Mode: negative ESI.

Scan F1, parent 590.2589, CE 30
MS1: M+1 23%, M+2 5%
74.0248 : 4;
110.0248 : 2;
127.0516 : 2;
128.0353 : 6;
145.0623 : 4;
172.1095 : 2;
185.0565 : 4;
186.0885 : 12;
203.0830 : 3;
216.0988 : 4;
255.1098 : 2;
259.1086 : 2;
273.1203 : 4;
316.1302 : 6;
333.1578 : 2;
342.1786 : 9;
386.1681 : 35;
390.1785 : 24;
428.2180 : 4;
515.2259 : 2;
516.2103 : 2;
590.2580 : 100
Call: Ion C26H36N7O9-, likely [M-H]- of C26H37N7O9; structure open. (p = 0.94). RT = 3.2 min.
Assigned peaks: 74.0248: C2H4NO2-; 110.0248: C5H4NO2-; 127.0516: C5H7N2O2-; 128.0353: C5H6NO3-; 145.0623: C5H9N2O3-; 172.1095: C7H14N3O2-; 185.0565: C7H9N2O4-; 186.0885: C7H12N3O3-; 203.0830: C11H11N2O2-; 216.0988: C8H14N3O4-; 255.1098: C10H15N4O4-; 259.1086: C14H15N2O3-; 273.1203: C10H17N4O5-; 316.1302: C16H18N3O4-; 333.1578: C16H21N4O4-; 342.1786: C14H24N5O5-; 386.1681: C15H24N5O7-; 390.1785: C18H24N5O5-; 515.2259: C24H31N6O7-; 516.2103: C24H30N5O8-; 590.2580: precursor

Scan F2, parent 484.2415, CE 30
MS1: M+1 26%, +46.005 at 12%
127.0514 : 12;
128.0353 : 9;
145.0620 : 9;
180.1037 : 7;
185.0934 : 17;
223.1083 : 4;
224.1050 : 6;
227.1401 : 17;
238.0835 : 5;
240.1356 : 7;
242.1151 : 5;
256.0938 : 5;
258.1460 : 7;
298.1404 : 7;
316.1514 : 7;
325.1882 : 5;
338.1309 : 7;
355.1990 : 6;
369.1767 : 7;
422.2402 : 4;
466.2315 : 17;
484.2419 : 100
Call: Ion C21H34N5O8-, likely [M-H]- of C21H35N5O8; structure open. (p = 0.99). RT = 3.2 min.
Assigned peaks: 127.0514: C5H7N2O2-; 128.0353: C5H6NO3-; 145.0620: C5H9N2O3-; 180.1037: C10H14NO2-; 185.0934: C8H13N2O3-; 223.1083: C11H15N2O3-; 224.1050: C10H14N3O3-; 227.1401: C11H19N2O3-; 238.0835: C10H12N3O4-; 240.1356: C11H18N3O3-; 242.1151: C10H16N3O4-; 256.0938: C10H14N3O5-; 258.1460: C11H20N3O4-; 298.1404: C13H20N3O5-; 316.1514: C13H22N3O6-; 325.1882: C15H25N4O4-; 338.1309: C10H20N5O8-; 355.1990: C16H27N4O5-; 422.2402: C20H32N5O5-; 466.2315: C21H32N5O7-; 484.2419: precursor

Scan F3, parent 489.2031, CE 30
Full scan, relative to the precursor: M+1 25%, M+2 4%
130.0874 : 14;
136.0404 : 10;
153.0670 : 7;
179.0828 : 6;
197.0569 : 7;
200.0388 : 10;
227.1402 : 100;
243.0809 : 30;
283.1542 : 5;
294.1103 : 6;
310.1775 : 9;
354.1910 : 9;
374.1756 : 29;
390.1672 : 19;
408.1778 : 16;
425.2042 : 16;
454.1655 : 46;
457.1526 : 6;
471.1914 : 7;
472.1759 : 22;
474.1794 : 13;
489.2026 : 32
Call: Ion C20H33N4O8S-, likely [M-H]- of C20H34N4O8S; structure open. (p = 0.99). RT = 3.2 min.
Assigned peaks: 130.0874: C6H12NO2-; 136.0404: C7H6NO2-; 153.0670: C7H9N2O2-; 179.0828: C9H11N2O2-; 197.0569: C8H9N2O4-; 200.0388: C8H10NO3S-; 227.1402: C11H19N2O3-; 294.1103: C13H16N3O5-; 310.1775: C15H24N3O4-; 374.1756: C16H28N3O5S-; 390.1672: C19H24N3O6-; 408.1778: C19H26N3O7-; 425.2042: C19H29N4O7-; 454.1655: C20H28N3O7S-; 471.1914: C20H31N4O7S-; 472.1759: C20H30N3O8S-; 474.1794: C19H30N4O8S-•; 489.2026: precursor

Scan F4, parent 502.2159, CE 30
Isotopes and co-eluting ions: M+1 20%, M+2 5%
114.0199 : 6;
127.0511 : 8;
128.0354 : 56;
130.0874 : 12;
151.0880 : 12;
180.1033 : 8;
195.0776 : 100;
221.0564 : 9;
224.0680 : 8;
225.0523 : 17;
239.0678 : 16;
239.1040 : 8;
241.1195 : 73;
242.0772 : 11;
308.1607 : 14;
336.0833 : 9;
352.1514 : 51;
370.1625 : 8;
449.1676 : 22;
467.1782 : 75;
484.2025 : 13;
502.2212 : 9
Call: Ion C20H32N5O10-, likely [M-H]- of C20H33N5O10; structure open. Class: Polypeptides. (p = 1.00). RT = 3.2 min.
Assigned peaks: 114.0199: C4H4NO3-; 127.0511: C5H7N2O2-; 128.0354: C5H6NO3-; 130.0874: C6H12NO2-; 151.0880: C8H11N2O-; 180.1033: C10H14NO2-; 195.0776: C9H11N2O3-; 221.0564: C10H9N2O4-; 224.0680: C9H10N3O4-; 225.0523: C9H9N2O5-; 239.0678: C10H11N2O5-; 239.1040: C11H15N2O4-; 241.1195: C11H17N2O4-; 308.1607: C15H22N3O4-; 352.1514: C16H22N3O6-; 370.1625: C16H24N3O7-; 449.1676: C20H25N4O8-; 467.1782: C20H27N4O9-; 502.2212: precursor

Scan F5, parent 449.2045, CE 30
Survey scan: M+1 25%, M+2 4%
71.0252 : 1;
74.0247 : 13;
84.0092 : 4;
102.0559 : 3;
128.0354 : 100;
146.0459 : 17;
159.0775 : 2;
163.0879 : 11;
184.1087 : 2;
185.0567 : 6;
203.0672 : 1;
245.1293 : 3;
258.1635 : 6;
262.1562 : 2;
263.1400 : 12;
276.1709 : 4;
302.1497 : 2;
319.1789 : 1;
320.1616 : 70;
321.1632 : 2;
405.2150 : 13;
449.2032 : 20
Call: The ion is C21H29N4O7-. (p = 0.99). RT = 3.2 min.
Assigned peaks: 74.0247: C2H4NO2-; 128.0354: C5H6NO3-; 146.0459: C5H8NO4-; 163.0879: C9H11N2O-; 185.0567: C7H9N2O4-; 263.1400: C14H19N2O3-; 276.1709: C15H22N3O2-; 320.1616: C16H22N3O4-; 405.2150: C20H29N4O5-; 449.2032: precursor

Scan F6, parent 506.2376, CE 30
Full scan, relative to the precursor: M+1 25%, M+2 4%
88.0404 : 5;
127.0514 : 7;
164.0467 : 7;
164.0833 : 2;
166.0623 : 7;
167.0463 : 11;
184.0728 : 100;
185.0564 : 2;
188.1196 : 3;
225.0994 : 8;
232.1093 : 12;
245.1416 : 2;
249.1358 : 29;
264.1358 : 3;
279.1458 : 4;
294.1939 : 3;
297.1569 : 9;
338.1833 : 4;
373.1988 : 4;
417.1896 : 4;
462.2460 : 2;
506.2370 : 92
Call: Ion C22H32N7O7-, likely [M-H]- of C22H33N7O7; structure open. (p = 0.99). RT = 3.2 min.
Assigned peaks: 88.0404: C3H6NO2-; 127.0514: C5H7N2O2-; 164.0467: C7H6N3O2-; 166.0623: C7H8N3O2-; 167.0463: C7H7N2O3-; 184.0728: C7H10N3O3-; 225.0994: C9H13N4O3-; 232.1093: C12H14N3O2-; 249.1358: C12H17N4O2-; 297.1569: C13H21N4O4-; 417.1896: C19H25N6O5-; 506.2370: precursor
Chance of each structure for C22H33N7O7 [M-H]-: CC(C)CC(NC(=O)CNC(=O)C1CCC(=O)N1)C(=O)NC(Cc1cnc[nH]1)C(=O)NC(C)C(=O)O (in silico): 0.12; CCC(C)C(NC(=O)CNC(=O)C1CCC(=O)N1)C(=O)NC(Cc1cnc[nH]1)C(=O)NC(C)C(=O)O (in silico): 0.03; none of these: 0.85

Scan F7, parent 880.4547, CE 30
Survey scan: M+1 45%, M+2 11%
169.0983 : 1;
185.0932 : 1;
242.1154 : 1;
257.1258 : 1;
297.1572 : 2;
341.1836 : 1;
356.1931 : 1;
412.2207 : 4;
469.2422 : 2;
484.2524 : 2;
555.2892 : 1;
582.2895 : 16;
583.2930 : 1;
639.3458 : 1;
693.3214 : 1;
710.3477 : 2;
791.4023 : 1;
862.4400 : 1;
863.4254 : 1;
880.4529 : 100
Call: Unknown. RT = 3.2 min

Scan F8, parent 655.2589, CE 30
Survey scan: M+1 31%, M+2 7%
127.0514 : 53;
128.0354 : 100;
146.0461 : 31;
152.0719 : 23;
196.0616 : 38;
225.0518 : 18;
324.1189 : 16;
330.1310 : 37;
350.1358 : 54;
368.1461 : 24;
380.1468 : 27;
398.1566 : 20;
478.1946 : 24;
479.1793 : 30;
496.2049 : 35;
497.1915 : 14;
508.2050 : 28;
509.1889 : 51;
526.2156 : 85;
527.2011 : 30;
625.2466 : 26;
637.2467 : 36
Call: Ion C27H39N6O13-, likely [M-H]- of C27H40N6O13; structure open. (p = 0.97). RT = 3.2 min.
Assigned peaks: 127.0514: C5H7N2O2-; 128.0354: C5H6NO3-; 146.0461: C5H8NO4-; 152.0719: C8H10NO2-; 196.0616: C9H10NO4-; 225.0518: C9H9N2O5-; 324.1189: C12H16N6O5-•; 330.1310: C13H20N3O7-; 350.1358: C16H20N3O6-; 368.1461: C16H22N3O7-; 380.1468: C17H22N3O7-; 398.1566: C17H24N3O8-; 478.1946: C21H28N5O8-; 479.1793: C21H27N4O9-; 509.1889: C22H29N4O10-; 526.2156: C22H32N5O10-; 625.2466: C26H37N6O12-; 637.2467: C27H37N6O12-
Chance of each structure for C27H40N6O13 [M-H]-: CC(C)C(NC(=O)C(CC(=O)O)NC(=O)C1CCC(=O)N1)C(=O)N1CCCC1C(=O)NC(CO)C(=O)NC(CCC(=O)O)C(=O)O (in silico): 0.13; none of these: 0.87

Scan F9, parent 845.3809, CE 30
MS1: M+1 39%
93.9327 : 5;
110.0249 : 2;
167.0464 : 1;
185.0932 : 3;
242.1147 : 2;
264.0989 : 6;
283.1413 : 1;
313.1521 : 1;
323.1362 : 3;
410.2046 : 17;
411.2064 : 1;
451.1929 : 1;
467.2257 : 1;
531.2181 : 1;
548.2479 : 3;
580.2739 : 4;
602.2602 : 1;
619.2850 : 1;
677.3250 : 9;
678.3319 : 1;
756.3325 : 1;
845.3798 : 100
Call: Not annotated. RT = 3.2 min

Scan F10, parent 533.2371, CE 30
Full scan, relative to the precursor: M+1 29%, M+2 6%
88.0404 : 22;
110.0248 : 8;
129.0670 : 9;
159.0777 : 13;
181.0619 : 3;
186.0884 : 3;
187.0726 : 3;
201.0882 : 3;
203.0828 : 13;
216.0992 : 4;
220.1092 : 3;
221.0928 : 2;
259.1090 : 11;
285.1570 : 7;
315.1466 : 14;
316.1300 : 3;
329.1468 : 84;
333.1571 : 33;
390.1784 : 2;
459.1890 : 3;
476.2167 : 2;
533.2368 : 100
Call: Ion C24H33N6O8-, likely [M-H]- of C24H34N6O8; structure open. (p = 0.96). RT = 3.2 min.
Assigned peaks: 88.0404: C3H6NO2-; 110.0248: C5H4NO2-; 129.0670: C5H9N2O2-; 159.0777: C6H11N2O3-; 203.0828: C11H11N2O2-; 216.0992: C8H14N3O4-; 259.1090: C14H15N2O3-; 285.1570: C12H21N4O4-; 315.1466: C16H19N4O3-; 316.1300: C16H18N3O4-; 329.1468: C13H21N4O6-; 333.1571: C16H21N4O4-; 459.1890: C22H27N4O7-; 533.2368: precursor
Chance of each structure for C24H34N6O8 [M-H]-: CC(NC(=O)C(C)NC(=O)CNC(=O)C1CC(O)CN1C(=O)C(Cc1ccccc1)NC(=O)CN)C(=O)O (in silico): 0.17; none of these: 0.83

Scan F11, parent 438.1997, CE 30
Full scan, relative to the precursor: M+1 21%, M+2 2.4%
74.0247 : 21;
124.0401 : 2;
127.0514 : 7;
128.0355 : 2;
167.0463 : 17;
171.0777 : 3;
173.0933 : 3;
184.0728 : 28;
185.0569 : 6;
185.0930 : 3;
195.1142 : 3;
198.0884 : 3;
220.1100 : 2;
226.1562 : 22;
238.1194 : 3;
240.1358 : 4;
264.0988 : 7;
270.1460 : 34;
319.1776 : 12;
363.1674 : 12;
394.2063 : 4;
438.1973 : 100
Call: Ion C19H28N5O7-, likely [M-H]- of C19H29N5O7; structure open. Class: Polypeptides. (p = 0.99). RT = 3.2 min.
Assigned peaks: 74.0247: C2H4NO2-; 124.0401: C6H6NO2-; 127.0514: C5H7N2O2-; 128.0355: C5H6NO3-; 167.0463: C7H7N2O3-; 171.0777: C7H11N2O3-; 173.0933: C7H13N2O3-; 184.0728: C7H10N3O3-; 185.0569: C7H9N2O4-; 185.0930: C8H13N2O3-; 195.1142: C10H15N2O2-; 198.0884: C8H12N3O3-; 220.1100: C11H14N3O2-; 226.1562: C11H20N3O2-; 238.1194: C11H16N3O3-; 240.1358: C11H18N3O3-; 264.0988: C12H14N3O4-; 270.1460: C12H20N3O4-; 319.1776: C16H23N4O3-; 363.1674: C17H23N4O5-; 438.1973: precursor
Chance of each structure for C19H29N5O7 [M-H]-: CC(C)C(NC(=O)C1CCCN1C(=O)CNC(=O)C1CCC(=O)N1)C(=O)NCC(=O)O (in silico): 0.12; none of these: 0.88

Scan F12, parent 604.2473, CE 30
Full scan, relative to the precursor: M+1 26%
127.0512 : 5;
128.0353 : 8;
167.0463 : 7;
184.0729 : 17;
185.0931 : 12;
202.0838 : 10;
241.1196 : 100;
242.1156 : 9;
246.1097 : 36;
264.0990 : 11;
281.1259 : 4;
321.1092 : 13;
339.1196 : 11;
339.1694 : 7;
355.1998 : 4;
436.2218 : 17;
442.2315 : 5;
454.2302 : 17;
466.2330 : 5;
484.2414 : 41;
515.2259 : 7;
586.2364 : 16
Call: Ion C24H38N5O13-, likely [M-H]- of C24H39N5O13; structure open. (p = 0.99). RT = 3.2 min.
Assigned peaks: 127.0512: C5H7N2O2-; 128.0353: C5H6NO3-; 167.0463: C7H7N2O3-; 184.0729: C7H10N3O3-; 185.0931: C8H13N2O3-; 202.0838: C7H12N3O4-; 241.1196: C11H17N2O4-; 246.1097: C9H16N3O5-; 264.0990: C12H14N3O4-; 281.1259: C12H17N4O4-; 321.1092: C15H17N2O6-; 339.1196: C15H19N2O7-; 436.2218: C22H32N2O7-•; 442.2315: C19H32N5O7-; 515.2259: C23H35N2O11-; 586.2364: C24H36N5O12-

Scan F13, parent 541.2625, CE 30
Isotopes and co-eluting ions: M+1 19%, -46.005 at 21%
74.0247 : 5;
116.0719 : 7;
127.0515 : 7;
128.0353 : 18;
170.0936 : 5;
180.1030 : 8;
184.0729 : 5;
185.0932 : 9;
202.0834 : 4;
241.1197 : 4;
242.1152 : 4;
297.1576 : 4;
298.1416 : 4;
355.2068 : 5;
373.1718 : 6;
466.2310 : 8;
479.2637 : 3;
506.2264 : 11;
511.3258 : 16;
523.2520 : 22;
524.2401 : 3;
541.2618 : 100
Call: The ion is C23H37N6O9-. Class: Polypeptides. (p = 0.96). RT = 3.2 min.
Assigned peaks: 74.0247: C2H4NO2-; 116.0719: C5H10NO2-; 127.0515: C5H7N2O2-; 128.0353: C5H6NO3-; 170.0936: C7H12N3O2-; 180.1030: C10H14NO2-; 184.0729: C7H10N3O3-; 185.0932: C8H13N2O3-; 202.0834: C7H12N3O4-; 241.1197: C11H17N2O4-; 242.1152: C10H16N3O4-; 297.1576: C13H21N4O4-; 298.1416: C13H20N3O5-; 466.2310: C21H32N5O7-; 479.2637: C22H35N6O6-; 506.2264: C23H32N5O8-; 523.2520: C23H35N6O8-; 541.2618: precursor

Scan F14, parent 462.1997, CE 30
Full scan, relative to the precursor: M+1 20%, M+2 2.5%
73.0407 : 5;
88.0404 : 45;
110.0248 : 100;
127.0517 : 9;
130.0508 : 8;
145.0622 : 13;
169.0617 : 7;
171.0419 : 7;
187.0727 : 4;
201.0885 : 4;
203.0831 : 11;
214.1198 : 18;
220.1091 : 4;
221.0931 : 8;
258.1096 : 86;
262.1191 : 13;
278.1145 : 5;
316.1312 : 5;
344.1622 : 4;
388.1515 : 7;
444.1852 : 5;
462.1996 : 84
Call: Ion C21H28N5O7-, likely [M-H]- of C21H29N5O7; structure open. (p = 0.99). RT = 3.2 min.
Assigned peaks: 73.0407: C2H5N2O-; 88.0404: C3H6NO2-; 110.0248: C5H4NO2-; 127.0517: C5H7N2O2-; 130.0508: C5H8NO3-; 145.0622: C5H9N2O3-; 169.0617: C7H9N2O3-; 171.0419: C6H7N2O4-; 187.0727: C7H11N2O4-; 203.0831: C11H11N2O2-; 214.1198: C9H16N3O3-; 221.0931: C11H13N2O3-; 258.1096: C10H16N3O5-; 262.1191: C13H16N3O3-; 278.1145: C13H16N3O4-; 316.1312: C16H18N3O4-; 344.1622: C18H22N3O4-; 388.1515: C19H22N3O6-; 462.1996: precursor
Chance of each structure for C21H29N5O7 [M-H]-: CC(NC(=O)CNC(=O)C1CC(O)CN1C(=O)C(Cc1ccccc1)NC(=O)CN)C(=O)O (in silico): 0.21; none of these: 0.79

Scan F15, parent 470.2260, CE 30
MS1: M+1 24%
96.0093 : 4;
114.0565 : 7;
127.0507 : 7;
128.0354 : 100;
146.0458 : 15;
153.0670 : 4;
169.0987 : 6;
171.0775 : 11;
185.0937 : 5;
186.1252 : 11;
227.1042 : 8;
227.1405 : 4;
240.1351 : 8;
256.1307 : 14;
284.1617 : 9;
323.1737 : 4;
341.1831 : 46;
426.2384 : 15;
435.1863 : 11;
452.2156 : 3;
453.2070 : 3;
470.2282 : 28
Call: The ion is C20H32N5O8-. (p = 0.99). RT = 3.2 min.
Assigned peaks: 114.0565: C5H8NO2-; 127.0507: C5H7N2O2-; 128.0354: C5H6NO3-; 146.0458: C5H8NO4-; 169.0987: C8H13N2O2-; 171.0775: C7H11N2O3-; 185.0937: C8H13N2O3-; 186.1252: C8H16N3O2-; 227.1042: C10H15N2O4-; 227.1405: C11H19N2O3-; 240.1351: C11H18N3O3-; 256.1307: C11H18N3O4-; 284.1617: C13H22N3O4-; 341.1831: C15H25N4O5-; 470.2282: precursor

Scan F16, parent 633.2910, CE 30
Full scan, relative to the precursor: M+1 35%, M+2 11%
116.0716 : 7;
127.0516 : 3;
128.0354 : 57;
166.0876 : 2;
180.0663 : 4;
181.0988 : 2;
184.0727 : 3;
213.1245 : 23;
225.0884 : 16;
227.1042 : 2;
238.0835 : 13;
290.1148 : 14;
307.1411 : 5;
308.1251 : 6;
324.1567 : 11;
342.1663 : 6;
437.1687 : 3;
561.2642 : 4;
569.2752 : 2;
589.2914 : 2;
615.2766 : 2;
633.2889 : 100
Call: Ion C29H41N6O10-, likely [M-H]- of C29H42N6O10; structure open. (p = 0.91). RT = 3.2 min.
Assigned peaks: 116.0716: C5H10NO2-; 127.0516: C5H7N2O2-; 128.0354: C5H6NO3-; 180.0663: C9H10NO3-; 184.0727: C7H10N3O3-; 213.1245: C10H17N2O3-; 225.0884: C10H13N2O4-; 238.0835: C10H12N3O4-; 290.1148: C14H16N3O4-; 307.1411: C14H19N4O4-; 308.1251: C14H18N3O5-; 324.1567: C15H22N3O5-; 342.1663: C15H24N3O6-; 437.1687: C19H25N4O8-; 633.2889: precursor
Chance of each structure for C29H42N6O10 [M-H]-: CC(C)C(NC(=O)C1CCCN1C(=O)C(CCC(=O)O)NC(=O)C(CCC(N)=O)NC(=O)C(N)Cc1ccc(O)cc1)C(=O)O (in silico): 0.14; none of these: 0.86

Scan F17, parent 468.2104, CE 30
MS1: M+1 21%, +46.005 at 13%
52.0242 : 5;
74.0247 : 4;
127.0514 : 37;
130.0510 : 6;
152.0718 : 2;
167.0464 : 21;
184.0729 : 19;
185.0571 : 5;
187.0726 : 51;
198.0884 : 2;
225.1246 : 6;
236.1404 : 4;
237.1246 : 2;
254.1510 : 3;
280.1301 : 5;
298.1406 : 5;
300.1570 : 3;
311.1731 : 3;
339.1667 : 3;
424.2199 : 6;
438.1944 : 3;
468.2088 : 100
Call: Ion C20H30N5O8-, likely [M-H]- of C20H31N5O8; structure open. (p = 0.99). RT = 3.3 min.
Assigned peaks: 74.0247: C2H4NO2-; 127.0514: C5H7N2O2-; 130.0510: C5H8NO3-; 152.0718: C8H10NO2-; 167.0464: C7H7N2O3-; 184.0729: C7H10N3O3-; 185.0571: C7H9N2O4-; 187.0726: C7H11N2O4-; 198.0884: C8H12N3O3-; 225.1246: C11H17N2O3-; 236.1404: C12H18N3O2-; 237.1246: C12H17N2O3-; 254.1510: C12H20N3O3-; 280.1301: C13H18N3O4-; 298.1406: C13H20N3O5-; 300.1570: C13H22N3O5-; 311.1731: C14H23N4O4-; 339.1667: C15H23N4O5-; 424.2199: C19H30N5O6-; 468.2088: precursor

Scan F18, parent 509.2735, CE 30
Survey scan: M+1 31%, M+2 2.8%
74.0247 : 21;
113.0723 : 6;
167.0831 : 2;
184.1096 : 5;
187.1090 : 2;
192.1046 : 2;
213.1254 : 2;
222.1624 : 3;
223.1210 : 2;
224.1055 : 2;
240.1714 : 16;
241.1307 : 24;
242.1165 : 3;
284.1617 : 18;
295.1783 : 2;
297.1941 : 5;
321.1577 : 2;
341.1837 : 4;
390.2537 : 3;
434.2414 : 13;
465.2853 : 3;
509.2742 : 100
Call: Ion C23H37N6O7-, likely [M-H]- of C23H38N6O7; structure open. (p = 0.97). RT = 3.3 min.
Assigned peaks: 74.0247: C2H4NO2-; 113.0723: C5H9N2O-; 167.0831: C8H11N2O2-; 184.1096: C8H14N3O2-; 187.1090: C8H15N2O3-; 213.1254: C10H17N2O3-; 222.1624: C14H22O2-•; 223.1210: C10H15N4O2-; 240.1714: C12H22N3O2-; 241.1307: C10H17N4O3-; 284.1617: C13H22N3O4-; 295.1783: C14H23N4O3-; 297.1941: C14H25N4O3-; 321.1577: C15H21N4O4-; 341.1837: C15H25N4O5-; 434.2414: C21H32N5O5-; 509.2742: precursor

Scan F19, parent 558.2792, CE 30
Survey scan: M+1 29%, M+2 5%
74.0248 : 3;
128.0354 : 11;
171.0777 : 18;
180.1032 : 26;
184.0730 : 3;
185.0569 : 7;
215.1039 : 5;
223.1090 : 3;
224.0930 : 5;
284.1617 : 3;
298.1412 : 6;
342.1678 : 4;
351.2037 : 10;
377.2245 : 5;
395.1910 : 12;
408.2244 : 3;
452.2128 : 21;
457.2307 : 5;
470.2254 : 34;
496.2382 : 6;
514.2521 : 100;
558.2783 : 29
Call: Ion C24H40N5O10-, likely [M-H]- of C24H41N5O10; structure open. (p = 0.94). RT = 3.3 min.
Assigned peaks: 128.0354: C5H6NO3-; 171.0777: C7H11N2O3-; 180.1032: C10H14NO2-; 185.0569: C7H9N2O4-; 215.1039: C9H15N2O4-; 224.0930: C11H14NO4-; 298.1412: C13H20N3O5-; 351.2037: C17H27N4O4-; 452.2128: C17H32N4O10-•; 457.2307: C20H33N4O8-; 470.2254: C20H32N5O8-; 514.2521: C22H36N5O9-; 558.2783: precursor

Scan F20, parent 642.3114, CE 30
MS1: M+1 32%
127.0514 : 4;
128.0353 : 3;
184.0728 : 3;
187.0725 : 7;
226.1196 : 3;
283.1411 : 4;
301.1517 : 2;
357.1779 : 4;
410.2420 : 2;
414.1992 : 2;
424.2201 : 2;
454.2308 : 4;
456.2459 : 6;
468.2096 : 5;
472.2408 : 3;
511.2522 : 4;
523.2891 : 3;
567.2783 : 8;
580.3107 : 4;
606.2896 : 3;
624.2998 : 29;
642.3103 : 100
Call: Ion C27H44N7O11-, likely [M-H]- of C27H45N7O11; structure open. (p = 0.98). RT = 3.3 min.
Assigned peaks: 127.0514: C5H7N2O2-; 128.0353: C5H6NO3-; 184.0728: C7H10N3O3-; 187.0725: C7H11N2O4-; 226.1196: C10H16N3O3-; 283.1411: C12H19N4O4-; 301.1517: C12H21N4O5-; 357.1779: C15H25N4O6-; 468.2096: C20H30N5O8-; 472.2408: C20H34N5O8-; 511.2522: C22H35N6O8-; 523.2891: C24H39N6O7-; 567.2783: C25H39N6O9-; 580.3107: C26H42N7O8-; 606.2896: C27H40N7O9-; 624.2998: C27H42N7O10-; 642.3103: precursor

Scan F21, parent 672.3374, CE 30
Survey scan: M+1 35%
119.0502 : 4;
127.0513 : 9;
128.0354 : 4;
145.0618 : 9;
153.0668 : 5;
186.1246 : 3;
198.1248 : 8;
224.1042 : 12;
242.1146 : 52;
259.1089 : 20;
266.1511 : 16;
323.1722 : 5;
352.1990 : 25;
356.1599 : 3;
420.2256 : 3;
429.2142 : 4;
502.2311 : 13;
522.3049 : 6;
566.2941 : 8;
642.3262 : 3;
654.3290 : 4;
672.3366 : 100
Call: Ion C32H46N7O9-, likely [M-H]- of C32H47N7O9; structure open. (p = 0.99). RT = 3.3 min.
Assigned peaks: 119.0502: C8H7O-; 127.0513: C5H7N2O2-; 128.0354: C5H6NO3-; 145.0618: C5H9N2O3-; 153.0668: C7H9N2O2-; 186.1246: C8H16N3O2-; 198.1248: C9H16N3O2-; 224.1042: C10H14N3O3-; 242.1146: C10H16N3O4-; 259.1089: C14H15N2O3-; 266.1511: C13H20N3O3-; 352.1990: C16H26N5O4-; 420.2256: C20H30N5O5-; 502.2311: C24H32N5O7-; 522.3049: C24H40N7O6-; 566.2941: C25H40N7O8-; 642.3262: C31H44N7O8-; 672.3366: precursor
Chance of each structure for C32H47N7O9 [M-H]-: CC(N)C(=O)NC(C(=O)N1CCCC1C(=O)NC(Cc1ccc(O)cc1)C(=O)N1CCCC1C(=O)NC(CCC(N)=O)C(=O)O)C(C)C: 0.16; CC(=O)NC(CCCCN)C(=O)N1CCCC1C(=O)NC(Cc1ccc(O)cc1)C(=O)N1CCCC1C(=O)NC(CCC(N)=O)C(=O)O (in silico): 0.05; none of these: 0.79

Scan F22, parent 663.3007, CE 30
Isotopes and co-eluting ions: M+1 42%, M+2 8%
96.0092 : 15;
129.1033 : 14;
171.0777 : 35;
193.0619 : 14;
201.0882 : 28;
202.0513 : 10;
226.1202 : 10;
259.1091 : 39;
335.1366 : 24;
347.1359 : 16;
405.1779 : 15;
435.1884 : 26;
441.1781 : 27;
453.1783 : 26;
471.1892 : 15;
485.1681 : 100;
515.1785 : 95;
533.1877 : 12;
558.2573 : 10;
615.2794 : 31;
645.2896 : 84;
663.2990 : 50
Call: Ion C30H43N6O11-, likely [M-H]- of C30H44N6O11; structure open. (p = 0.94). RT = 3.3 min.
Assigned peaks: 96.0092: C4H2NO2-; 129.1033: C6H13N2O-; 171.0777: C7H11N2O3-; 193.0619: C9H9N2O3-; 201.0882: C8H13N2O4-; 202.0513: C11H8NO3-; 226.1202: C10H16N3O3-; 259.1091: C14H15N2O3-; 335.1366: C15H19N4O5-; 441.1781: C22H25N4O6-; 453.1783: C23H25N4O6-; 471.1892: C23H27N4O7-; 485.1681: C23H25N4O8-; 515.1785: C24H27N4O9-; 533.1877: C24H29N4O10-; 558.2573: C27H36N5O8-; 615.2794: C29H39N6O9-; 645.2896: C30H41N6O10-; 663.2990: precursor

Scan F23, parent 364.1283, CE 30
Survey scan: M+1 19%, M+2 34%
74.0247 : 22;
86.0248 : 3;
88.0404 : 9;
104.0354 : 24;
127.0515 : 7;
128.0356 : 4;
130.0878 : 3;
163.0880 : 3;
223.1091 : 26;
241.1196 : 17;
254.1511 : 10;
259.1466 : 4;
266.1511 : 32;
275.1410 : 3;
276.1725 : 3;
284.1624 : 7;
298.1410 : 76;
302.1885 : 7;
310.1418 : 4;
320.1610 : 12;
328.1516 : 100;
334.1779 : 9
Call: Ion C14H23ClN3O6-, likely [M+Cl]- of C14H23N3O6; structure open. (p = 0.95). RT = 3.3 min.
Assigned peaks: 74.0247: C2H4NO2-; 88.0404: C3H6NO2-; 104.0354: C3H6NO3-; 127.0515: C5H7N2O2-; 223.1091: C11H15N2O3-; 241.1196: C11H17N2O4-; 254.1511: C12H20N3O3-; 266.1511: C13H20N3O3-; 284.1624: C13H22N3O4-; 298.1410: C13H20N3O5-; 310.1418: C14H20N3O5-; 328.1516: C14H22N3O6-
Chance of each structure for C14H23N3O6 [M+Cl]-: CCC(C)C(NC(=O)C1CCC(=O)N1)C(=O)NC(CO)C(=O)O (in silico): 0.09; CC(C)CC(NC(=O)C1CCC(=O)N1)C(=O)NC(CO)C(=O)O (in silico): 0.06; none of these: 0.85

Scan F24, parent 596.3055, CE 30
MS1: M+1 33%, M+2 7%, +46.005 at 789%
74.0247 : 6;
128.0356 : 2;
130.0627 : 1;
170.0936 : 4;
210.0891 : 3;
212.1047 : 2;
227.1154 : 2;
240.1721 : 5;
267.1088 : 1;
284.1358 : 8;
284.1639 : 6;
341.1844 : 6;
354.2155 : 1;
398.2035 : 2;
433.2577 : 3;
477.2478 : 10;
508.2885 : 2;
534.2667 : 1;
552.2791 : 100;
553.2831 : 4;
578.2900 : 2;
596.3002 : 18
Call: Ion C26H42N7O9-, likely [M-H]- of C26H43N7O9; structure open. (p = 0.97). RT = 3.3 min.
Assigned peaks: 74.0247: C2H4NO2-; 170.0936: C7H12N3O2-; 240.1721: C12H22N3O2-; 477.2478: C22H33N6O6-; 552.2791: C24H38N7O8-; 596.3002: precursor

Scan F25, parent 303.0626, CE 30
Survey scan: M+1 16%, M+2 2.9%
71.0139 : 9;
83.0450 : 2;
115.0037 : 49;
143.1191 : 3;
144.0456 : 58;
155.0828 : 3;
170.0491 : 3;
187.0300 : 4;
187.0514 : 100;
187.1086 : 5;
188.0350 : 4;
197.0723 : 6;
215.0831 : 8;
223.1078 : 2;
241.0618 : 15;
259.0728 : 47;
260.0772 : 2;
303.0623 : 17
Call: The ion is C14H11N2O6-. (p = 1.00). RT = 3.3 min.
Assigned peaks: 71.0139: C3H3O2-; 115.0037: C4H3O4-; 144.0456: C9H6NO-; 187.0514: C10H7N2O2-; 188.0350: C10H6NO3-; 197.0723: C12H9N2O-; 215.0831: C12H11N2O2-; 241.0618: C13H9N2O3-; 259.0728: C13H11N2O4-; 303.0623: precursor

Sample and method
Organism: Lacticaseibacillus casei
Acquired on: Thermo Orbitrap Exploris 120
Preparation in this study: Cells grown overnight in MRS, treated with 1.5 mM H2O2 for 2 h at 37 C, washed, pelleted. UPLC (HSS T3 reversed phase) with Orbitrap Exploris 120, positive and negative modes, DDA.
Run details: treatment: hydrogen peroxide oxidative stress; time: 2 hours; material: bacterial cells; method: negative ion mode, reversed phase; genotype: wild type; medium: MRS; dose: 1.5 mM
Project: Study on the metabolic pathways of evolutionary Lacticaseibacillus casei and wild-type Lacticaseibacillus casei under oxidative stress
